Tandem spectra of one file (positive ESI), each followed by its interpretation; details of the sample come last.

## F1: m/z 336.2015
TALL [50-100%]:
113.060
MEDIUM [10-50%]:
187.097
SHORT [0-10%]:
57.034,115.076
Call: The ion is C15H30NO7+. Confidence 0.95. Eluted at 11.8 min.
Peak assignments: 113.060 = C6H9O2+ | 115.076 = C6H11O2+ | 187.097 = C9H15O4+

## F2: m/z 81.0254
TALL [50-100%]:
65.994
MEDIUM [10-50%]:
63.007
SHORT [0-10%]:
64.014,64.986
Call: No confident match or formula. Eluted at 11.8 min.

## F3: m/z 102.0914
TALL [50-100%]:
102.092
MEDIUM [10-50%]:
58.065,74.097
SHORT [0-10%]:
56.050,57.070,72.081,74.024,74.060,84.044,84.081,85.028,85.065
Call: The ion is C5H12NO+. Confidence 1.00. Eluted at 11.8 min.
Peak assignments: 56.050 = C3H6N+ (C2H6O lost) | 57.070 = C4H9+ (CH3NO lost) | 58.065 = C3H8N+ (C2H4O lost) | 72.081 = C4H10N+ (CH2O lost) | 74.060 = C3H8NO+ (C2H4 lost) | 74.097 = C4H12N+ (CO lost) | 84.081 = C5H10N+ (H2O lost) | 102.092 = C5H12NO+ (precursor)

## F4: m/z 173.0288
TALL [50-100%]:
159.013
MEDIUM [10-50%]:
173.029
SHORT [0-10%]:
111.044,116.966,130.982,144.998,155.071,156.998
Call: No annotation. Eluted at 11.8 min.

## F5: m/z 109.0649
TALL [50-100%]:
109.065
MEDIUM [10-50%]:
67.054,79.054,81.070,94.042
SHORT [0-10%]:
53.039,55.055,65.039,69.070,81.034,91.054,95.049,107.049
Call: The ion is C7H9O+. Confidence 1.00. Eluted at 11.8 min.
Peak assignments: 53.039 = C4H5+ (C3H4O lost) | 55.055 = C4H7+ (C3H2O lost) | 65.039 = C5H5+ (C2H4O lost) | 67.054 = C5H7+ (C2H2O lost) | 79.054 = C6H7+ (CH2O lost) | 81.034 = C5H5O+ (C2H4 lost) | 81.070 = C6H9+ (CO lost) | 91.054 = C7H7+ (H2O lost) | 94.042 = C6H6O+• | 95.049 = C6H7O+ (CH2 lost) | 109.065 = C7H9O+ (precursor)

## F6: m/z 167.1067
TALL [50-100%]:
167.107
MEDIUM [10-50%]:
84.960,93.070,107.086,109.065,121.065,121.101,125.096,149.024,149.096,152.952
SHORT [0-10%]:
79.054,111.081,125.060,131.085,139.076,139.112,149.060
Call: The ion is C10H15O2+. Confidence 1.00. Eluted at 11.9 min.
Peak assignments: 79.054 = C6H7+ (C4H8O2 lost) | 93.070 = C7H9+ (C3H6O2 lost) | 107.086 = C8H11+ (C2H4O2 lost) | 109.065 = C7H9O+ (C3H6O lost) | 111.081 = C7H11O+ (C3H4O lost) | 121.065 = C8H9O+ (C2H6O lost) | 121.101 = C9H13+ (CH2O2 lost) | 125.060 = C7H9O2+ (C3H6 lost) | 125.096 = C8H13O+ (C2H2O lost) | 131.085 = C10H11+ (2 H2O lost) | 139.076 = C8H11O2+ (C2H4 lost) | 139.112 = C9H15O+ (CO lost) | 149.096 = C10H13O+ (H2O lost) | 167.107 = C10H15O2+ (precursor)

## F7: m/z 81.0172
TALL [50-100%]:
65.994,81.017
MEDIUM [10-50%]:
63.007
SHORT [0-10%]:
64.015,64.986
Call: No annotation. Eluted at 12.0 min.

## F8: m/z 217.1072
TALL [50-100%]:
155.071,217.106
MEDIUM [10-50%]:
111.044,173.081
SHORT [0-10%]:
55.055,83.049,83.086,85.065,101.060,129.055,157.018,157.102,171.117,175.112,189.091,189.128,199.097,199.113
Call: The ion is C10H17O5+. Confidence 0.99. Eluted at 12.1 min.
Peak assignments: 55.055 = C4H7+ | 83.049 = C5H7O+ | 83.086 = C6H11+ | 85.065 = C5H9O+ | 101.060 = C5H9O2+ | 111.044 = C6H7O2+ | 129.055 = C6H9O3+ (C4H8O2 lost) | 155.071 = C8H11O3+ (C2H6O2 lost) | 173.081 = C8H13O4+ (C2H4O lost) | 199.097 = C10H15O4+ (H2O lost) | 217.106 = C10H17O5+ (precursor)

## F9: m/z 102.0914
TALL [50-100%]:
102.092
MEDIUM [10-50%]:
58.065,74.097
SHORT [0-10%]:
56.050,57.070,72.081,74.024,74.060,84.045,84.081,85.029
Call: The ion is C5H12NO+. Confidence 1.00. Eluted at 12.1 min.
Peak assignments: 56.050 = C3H6N+ (C2H6O lost) | 57.070 = C4H9+ (CH3NO lost) | 58.065 = C3H8N+ (C2H4O lost) | 72.081 = C4H10N+ (CH2O lost) | 74.060 = C3H8NO+ (C2H4 lost) | 74.097 = C4H12N+ (CO lost) | 84.081 = C5H10N+ (H2O lost) | 102.092 = C5H12NO+ (precursor)

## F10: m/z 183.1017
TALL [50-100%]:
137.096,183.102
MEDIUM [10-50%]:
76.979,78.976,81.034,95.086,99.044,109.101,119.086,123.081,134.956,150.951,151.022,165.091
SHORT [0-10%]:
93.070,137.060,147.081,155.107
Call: C10H15O3+; most likely C10H14O3 as [M+H]+. No structure assigned. Confidence 0.85. Eluted at 12.1 min.
Peak assignments: 81.034 = C5H5O+ | 93.070 = C7H9+ (C3H6O3 lost) | 95.086 = C7H11+ (C3H4O3 lost) | 99.044 = C5H7O2+ (C5H8O lost) | 109.101 = C8H13+ (C2H2O3 lost) | 119.086 = C9H11+ (CH2O2 + H2O lost) | 123.081 = C8H11O+ (C2H4O2 lost) | 137.060 = C8H9O2+ (C2H6O lost) | 137.096 = C9H13O+ (CH2O2 lost) | 147.081 = C10H11O+ (2 H2O lost) | 155.107 = C9H15O2+ (CO lost) | 165.091 = C10H13O2+ (H2O lost) | 183.102 = C10H15O3+ (precursor)

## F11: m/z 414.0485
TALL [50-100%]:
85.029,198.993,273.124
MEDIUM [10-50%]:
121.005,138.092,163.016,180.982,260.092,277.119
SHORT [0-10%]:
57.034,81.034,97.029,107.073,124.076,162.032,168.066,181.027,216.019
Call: The ion is C12H23Cl3NO8+. Confidence 1.00. Eluted at 12.1 min.
Peak assignments: 57.034 = C3H5O+ | 81.034 = C5H5O+ | 85.029 = C4H5O2+ | 97.029 = C5H5O2+ | 121.005 = C4H6ClO2+ | 162.032 = C6H9ClNO2+ | 163.016 = C6H8ClO3+ | 168.066 = C8H10NO3+ | 180.982 = C6H7Cl2O2+ | 181.027 = C6H10ClO4+ | 198.993 = C6H9Cl2O3+ | 216.019 = C6H12Cl2NO3+

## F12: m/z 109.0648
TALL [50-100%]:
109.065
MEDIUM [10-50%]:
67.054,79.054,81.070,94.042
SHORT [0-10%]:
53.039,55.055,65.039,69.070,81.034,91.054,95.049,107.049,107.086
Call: The ion is C7H9O+. Confidence 1.00. Eluted at 12.2 min.
Peak assignments: 53.039 = C4H5+ (C3H4O lost) | 55.055 = C4H7+ (C3H2O lost) | 65.039 = C5H5+ (C2H4O lost) | 67.054 = C5H7+ (C2H2O lost) | 79.054 = C6H7+ (CH2O lost) | 81.034 = C5H5O+ (C2H4 lost) | 81.070 = C6H9+ (CO lost) | 91.054 = C7H7+ (H2O lost) | 94.042 = C6H6O+• | 95.049 = C6H7O+ (CH2 lost) | 109.065 = C7H9O+ (precursor)

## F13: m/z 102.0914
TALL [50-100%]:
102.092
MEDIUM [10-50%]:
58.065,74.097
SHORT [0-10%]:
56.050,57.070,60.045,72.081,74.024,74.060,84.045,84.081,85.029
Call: The ion is C5H12NO+. Confidence 1.00. Eluted at 12.3 min.
Peak assignments: 56.050 = C3H6N+ (C2H6O lost) | 57.070 = C4H9+ (CH3NO lost) | 58.065 = C3H8N+ (C2H4O lost) | 72.081 = C4H10N+ (CH2O lost) | 74.060 = C3H8NO+ (C2H4 lost) | 74.097 = C4H12N+ (CO lost) | 84.081 = C5H10N+ (H2O lost) | 102.092 = C5H12NO+ (precursor)

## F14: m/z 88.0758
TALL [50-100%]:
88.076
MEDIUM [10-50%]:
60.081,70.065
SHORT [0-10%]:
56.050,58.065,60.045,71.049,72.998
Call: C4H10NO+; most likely C4H9NO as [M+H]+. No structure assigned. Confidence 0.79. Eluted at 12.3 min.
Chance of each structure for C4H9NO [M+H]+: 2-methylazetidin-2-ol, CC1(O)CCN1 (0.04) | 3-aminobut-3-en-2-ol, C=C(N)C(C)O (0.04) | 1-imino-2-methylpropan-2-ol, CC(C)(O)C=N (0.03) | other (0.89)
Peak assignments: 56.050 = C3H6N+ (CH4O lost) | 58.065 = C3H8N+ (CH2O lost) | 60.045 = C2H6NO+ (C2H4 lost) | 60.081 = C3H10N+ (CO lost) | 70.065 = C4H8N+ (H2O lost) | 71.049 = C4H7O+ (NH3 lost) | 88.076 = C4H10NO+ (precursor)

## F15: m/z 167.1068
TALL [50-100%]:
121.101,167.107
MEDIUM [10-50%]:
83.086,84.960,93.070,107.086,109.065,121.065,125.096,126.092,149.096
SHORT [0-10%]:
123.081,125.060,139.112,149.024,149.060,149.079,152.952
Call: The ion is C10H15O2+. Confidence 0.99. Eluted at 12.3 min.
Chance of each structure for C10H14O2 [M+H]+: Nepetalactone, CC1=COC(=O)C2C(C)CCC12 (0.10) | C=C(C)C1CC(=O)C2(C)OC2C1 (0.09) | other (0.81)
Peak assignments: 83.086 = C6H11+ (C4H4O2 lost) | 93.070 = C7H9+ (C3H6O2 lost) | 107.086 = C8H11+ (C2H4O2 lost) | 109.065 = C7H9O+ (C3H6O lost) | 121.065 = C8H9O+ (C2H6O lost) | 121.101 = C9H13+ (CH2O2 lost) | 123.081 = C8H11O+ (C2H4O lost) | 125.060 = C7H9O2+ (C3H6 lost) | 125.096 = C8H13O+ (C2H2O lost) | 139.112 = C9H15O+ (CO lost) | 149.096 = C10H13O+ (H2O lost) | 167.107 = C10H15O2+ (precursor)

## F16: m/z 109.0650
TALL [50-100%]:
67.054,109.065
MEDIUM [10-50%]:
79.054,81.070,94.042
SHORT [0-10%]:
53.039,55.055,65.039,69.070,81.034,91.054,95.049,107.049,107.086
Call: The ion is C7H9O+. Confidence 1.00. Eluted at 12.4 min.
Peak assignments: 53.039 = C4H5+ (C3H4O lost) | 55.055 = C4H7+ (C3H2O lost) | 67.054 = C5H7+ (C2H2O lost) | 79.054 = C6H7+ (CH2O lost) | 81.034 = C5H5O+ (C2H4 lost) | 81.070 = C6H9+ (CO lost) | 91.054 = C7H7+ (H2O lost) | 94.042 = C6H6O+• | 95.049 = C6H7O+ (CH2 lost) | 109.065 = C7H9O+ (precursor)

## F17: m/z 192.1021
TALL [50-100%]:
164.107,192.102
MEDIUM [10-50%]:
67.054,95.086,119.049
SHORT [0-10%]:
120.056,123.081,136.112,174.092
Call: The ion is C11H14NO2+. Confidence 0.98. Eluted at 12.4 min.
Peak assignments: 67.054 = C5H7+ | 95.086 = C7H11+ (C4H3NO2 lost) | 119.049 = C8H7O+ (C3H7NO lost) | 123.081 = C8H11O+ (C3H3NO lost) | 136.112 = C9H14N+ (C2O2 lost) | 164.107 = C10H14NO+ (CO lost) | 174.092 = C11H12NO+ (H2O lost) | 192.102 = C11H14NO2+ (precursor)

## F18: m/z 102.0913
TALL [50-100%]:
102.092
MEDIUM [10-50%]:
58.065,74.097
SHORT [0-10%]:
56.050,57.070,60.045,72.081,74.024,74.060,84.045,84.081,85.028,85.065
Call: The ion is C5H12NO+. Confidence 1.00. Eluted at 12.4 min.
Peak assignments: 56.050 = C3H6N+ (C2H6O lost) | 57.070 = C4H9+ (CH3NO lost) | 58.065 = C3H8N+ (C2H4O lost) | 72.081 = C4H10N+ (CH2O lost) | 74.060 = C3H8NO+ (C2H4 lost) | 74.097 = C4H12N+ (CO lost) | 84.081 = C5H10N+ (H2O lost) | 102.092 = C5H12NO+ (precursor)

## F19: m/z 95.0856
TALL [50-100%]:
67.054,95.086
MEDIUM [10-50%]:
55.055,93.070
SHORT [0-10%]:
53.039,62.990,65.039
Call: The ion is C7H11+. Confidence 1.00. Eluted at 12.5 min.
Peak assignments: 53.039 = C4H5+ (C3H6 lost) | 55.055 = C4H7+ (C3H4 lost) | 65.039 = C5H5+ (C2H6 lost) | 67.054 = C5H7+ (C2H4 lost) | 95.086 = C7H11+ (precursor)

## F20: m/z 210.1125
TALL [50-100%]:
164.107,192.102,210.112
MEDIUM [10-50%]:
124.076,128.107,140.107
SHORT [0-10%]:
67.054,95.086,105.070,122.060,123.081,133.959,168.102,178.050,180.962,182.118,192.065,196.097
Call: C11H16NO3+; most likely C11H15NO3 as [M+H]+. No structure assigned. Confidence 0.83. Eluted at 12.5 min.
Peak assignments: 95.086 = C7H11+ | 105.070 = C8H9+ | 123.081 = C8H11O+ (C3H5NO2 lost) | 124.076 = C7H10NO+ (C4H6O2 lost) | 128.107 = C7H14NO+ (C4H2O2 lost) | 140.107 = C8H14NO+ (C3H2O2 lost) | 164.107 = C10H14NO+ (CH2O2 lost) | 168.102 = C9H14NO2+ (C2H2O lost) | 182.118 = C10H16NO2+ (CO lost) | 192.102 = C11H14NO2+ (H2O lost) | 196.097 = C10H14NO3+ (CH2 lost) | 210.112 = C11H16NO3+ (precursor)

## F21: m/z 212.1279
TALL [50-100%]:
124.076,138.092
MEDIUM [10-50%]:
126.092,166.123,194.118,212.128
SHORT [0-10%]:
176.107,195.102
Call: The ion is C11H18NO3+. Confidence 1.00. Eluted at 12.5 min.
Peak assignments: 124.076 = C7H10NO+ (C4H8O2 lost) | 126.092 = C7H12NO+ (C4H6O2 lost) | 138.092 = C8H12NO+ (C3H6O2 lost) | 166.123 = C10H16NO+ (CH2O2 lost) | 176.107 = C11H14NO+ (2 H2O lost) | 194.118 = C11H16NO2+ (H2O lost) | 212.128 = C11H18NO3+ (precursor)

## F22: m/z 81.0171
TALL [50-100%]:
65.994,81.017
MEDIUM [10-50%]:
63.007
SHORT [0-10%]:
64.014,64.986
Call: Unknown. Eluted at 12.5 min.

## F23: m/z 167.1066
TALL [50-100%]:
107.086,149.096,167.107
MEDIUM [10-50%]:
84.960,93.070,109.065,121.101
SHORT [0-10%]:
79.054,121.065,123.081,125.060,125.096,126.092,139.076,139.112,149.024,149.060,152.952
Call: The ion is C10H15O2+. Confidence 1.00. Eluted at 12.5 min.
Peak assignments: 79.054 = C6H7+ (C4H8O2 lost) | 93.070 = C7H9+ (C3H6O2 lost) | 107.086 = C8H11+ (C2H4O2 lost) | 109.065 = C7H9O+ (C3H6O lost) | 121.065 = C8H9O+ (C2H6O lost) | 121.101 = C9H13+ (CH2O2 lost) | 123.081 = C8H11O+ (C2H4O lost) | 125.060 = C7H9O2+ (C3H6 lost) | 125.096 = C8H13O+ (C2H2O lost) | 139.076 = C8H11O2+ (C2H4 lost) | 139.112 = C9H15O+ (CO lost) | 149.096 = C10H13O+ (H2O lost) | 167.107 = C10H15O2+ (precursor)

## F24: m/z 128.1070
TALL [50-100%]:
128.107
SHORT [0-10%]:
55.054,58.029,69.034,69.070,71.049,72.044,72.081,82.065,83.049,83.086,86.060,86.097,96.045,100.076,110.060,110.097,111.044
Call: The ion is C7H14NO+. Confidence 1.00. Eluted at 12.5 min.
Peak assignments: 55.054 = C4H7+ (C3H7NO lost) | 58.029 = C2H4NO+ (C5H10 lost) | 69.034 = C4H5O+ (C3H9N lost) | 69.070 = C5H9+ (C2H5NO lost) | 71.049 = C4H7O+ (C3H7N lost) | 72.044 = C3H6NO+ (C4H8 lost) | 72.081 = C4H10N+ (C3H4O lost) | 82.065 = C5H8N+ (C2H6O lost) | 83.049 = C5H7O+ (C2H7N lost) | 83.086 = C6H11+ (CH3NO lost) | 86.060 = C4H8NO+ (C3H6 lost) | 86.097 = C5H12N+ (C2H2O lost) | 100.076 = C5H10NO+ (C2H4 lost) | 110.097 = C7H12N+ (H2O lost) | 128.107 = C7H14NO+ (precursor)

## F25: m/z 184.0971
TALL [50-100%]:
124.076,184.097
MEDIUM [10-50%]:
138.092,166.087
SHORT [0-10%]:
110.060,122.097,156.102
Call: C9H14NO3+; most likely C9H13NO3 as [M+H]+. No structure assigned. Confidence 0.92. Eluted at 12.5 min.
Chance of each structure for C9H13NO3 [M+H]+: CC1(C)OC(=O)C2C(=O)NCCC21 (0.07) | O=C(O)CC12CCCN1C(=O)CC2 (in silico) (0.04) | other (0.89)
Peak assignments: 110.060 = C6H8NO+ (C3H6O2 lost) | 122.097 = C8H12N+ (CH2O3 lost) | 124.076 = C7H10NO+ (C2H4O2 lost) | 138.092 = C8H12NO+ (CH2O2 lost) | 166.087 = C9H12NO2+ (H2O lost) | 184.097 = C9H14NO3+ (precursor)

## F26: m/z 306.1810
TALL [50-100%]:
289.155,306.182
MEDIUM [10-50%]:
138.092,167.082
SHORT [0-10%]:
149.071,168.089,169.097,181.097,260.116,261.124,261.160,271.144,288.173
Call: Ion formula probably C16H24N3O3+. Confidence 0.86. Eluted at 12.5 min.
Peak assignments: 138.092 = C8H12NO+ | 149.071 = C8H9N2O+ | 167.082 = C8H11N2O2+ | 169.097 = C8H13N2O2+ | 181.097 = C9H13N2O2+ | 261.124 = C14H17N2O3+ (C2H7N lost) | 261.160 = C15H21N2O2+ (CH3NO lost) | 271.144 = C16H19N2O2+ (H2O + NH3 lost) | 289.155 = C16H21N2O3+ (NH3 lost) | 306.182 = C16H24N3O3+ (precursor)

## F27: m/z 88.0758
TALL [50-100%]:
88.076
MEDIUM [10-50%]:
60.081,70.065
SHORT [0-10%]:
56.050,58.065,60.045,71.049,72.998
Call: C4H10NO+; most likely C4H9NO as [M+H]+. No structure assigned. Confidence 0.79. Eluted at 12.6 min.
Chance of each structure for C4H9NO [M+H]+: 2-methylazetidin-2-ol, CC1(O)CCN1 (0.04) | 3-aminobut-3-en-2-ol, C=C(N)C(C)O (0.04) | 1-imino-2-methylpropan-2-ol, CC(C)(O)C=N (0.03) | other (0.89)
Peak assignments: 56.050 = C3H6N+ (CH4O lost) | 58.065 = C3H8N+ (CH2O lost) | 60.045 = C2H6NO+ (C2H4 lost) | 60.081 = C3H10N+ (CO lost) | 70.065 = C4H8N+ (H2O lost) | 71.049 = C4H7O+ (NH3 lost) | 88.076 = C4H10NO+ (precursor)

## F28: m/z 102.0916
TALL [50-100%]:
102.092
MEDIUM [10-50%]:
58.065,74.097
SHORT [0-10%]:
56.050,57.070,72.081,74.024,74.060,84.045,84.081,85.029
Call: The ion is C5H12NO+. Confidence 1.00. Eluted at 12.6 min.
Peak assignments: 56.050 = C3H6N+ (C2H6O lost) | 57.070 = C4H9+ (CH3NO lost) | 58.065 = C3H8N+ (C2H4O lost) | 72.081 = C4H10N+ (CH2O lost) | 74.060 = C3H8NO+ (C2H4 lost) | 74.097 = C4H12N+ (CO lost) | 84.081 = C5H10N+ (H2O lost) | 102.092 = C5H12NO+ (precursor)

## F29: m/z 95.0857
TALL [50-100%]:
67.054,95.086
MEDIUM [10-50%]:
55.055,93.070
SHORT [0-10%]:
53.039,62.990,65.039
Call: The ion is C7H11+. Confidence 1.00. Eluted at 12.6 min.
Peak assignments: 55.055 = C4H7+ (C3H4 lost) | 65.039 = C5H5+ (C2H6 lost) | 67.054 = C5H7+ (C2H4 lost) | 95.086 = C7H11+ (precursor)

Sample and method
Mass spectrometer: Q Exactive HF
Sample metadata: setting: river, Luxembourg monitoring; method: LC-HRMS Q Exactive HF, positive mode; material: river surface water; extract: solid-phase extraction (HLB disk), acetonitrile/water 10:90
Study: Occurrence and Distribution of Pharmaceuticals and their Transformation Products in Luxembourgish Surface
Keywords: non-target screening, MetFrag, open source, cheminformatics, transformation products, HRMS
